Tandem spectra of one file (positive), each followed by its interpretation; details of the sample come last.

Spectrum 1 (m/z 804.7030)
509.4546	100	C32H61O4+
545.4550	74	C35H61O4+
507.4394	69	C32H59O4+
559.4701	58	C36H63O4+
95.0851	41	C7H11+
109.1008	33	C8H13+
531.4399	23	C34H59O4+
561.4861	23	C36H65O4+
121.1008	23	C9H13+
547.4704	21	C35H63O4+
135.1165	20	C10H15+
123.1165	19	C9H15+
505.4238	19	C32H57O4+
261.2208	18	C18H29O+
Interpretation: Lipid: TG 47:3 (C50H90O6, [M+NH4]+). Sum composition; the individual chains are not resolved. Observed at 26.3 min.

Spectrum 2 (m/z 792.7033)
495.4395	100	C31H59O4+
519.4390	62	C33H59O4+
547.4701	61	C35H63O4+
575.5018	51	C37H67O4+
95.0850	24	C7H11+
109.1007	18	C8H13+
493.4231	13	C31H57O4+
263.2363	12	C18H31O+
123.1164	11	C9H15+
211.2053	10	C14H27O+
183.1739	9	C12H23O+
521.4561	9	C33H61O4+
239.2364	8	C16H31O+
97.1007	7	C7H13+
Interpretation: [M+NH4]+ of TG 46:2, C49H90O6 (rule-based lipid annotation). Observed at 26.6 min.

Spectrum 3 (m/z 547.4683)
547.4701	100	precursor
95.0850	76	C7H11+
109.1008	51	C8H13+
123.1165	33	C9H15+
263.2363	24	C18H31O+
211.2053	21	C14H27O+
121.1008	21	C9H13+
137.1321	17	C10H17+
97.1007	16	C7H13+
135.1166	15	C10H15+
93.0693	12	C7H9+
107.0852	12	C8H11+
149.1321	10	C11H17+
111.1164	10	C8H15+
Interpretation: C35H63O4+; most likely C35H64O5 as [M+H-H2O]+. No structure assigned. Class: Glycerolipids. Confidence 0.90. Observed at 26.6 min.

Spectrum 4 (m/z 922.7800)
905.7827	100	C59H103NO5+•
625.5493	29
576.5429	19
623.5410	16
599.5051	15
577.5240	14
601.5526	13	C40H73O3+
575.5498	8
627.5370	7
887.7725	7
905.1274	6
573.5239	4	C38H69O3+
651.5553	4	C40H75O6+
649.5241	4
Interpretation: The ion is C59H104NO6+. Class: Glycerolipids. Confidence 0.98. Observed at 26.8 min.

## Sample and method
Organism: Homo sapiens
MS platform: LTQ Velos ETD
Sample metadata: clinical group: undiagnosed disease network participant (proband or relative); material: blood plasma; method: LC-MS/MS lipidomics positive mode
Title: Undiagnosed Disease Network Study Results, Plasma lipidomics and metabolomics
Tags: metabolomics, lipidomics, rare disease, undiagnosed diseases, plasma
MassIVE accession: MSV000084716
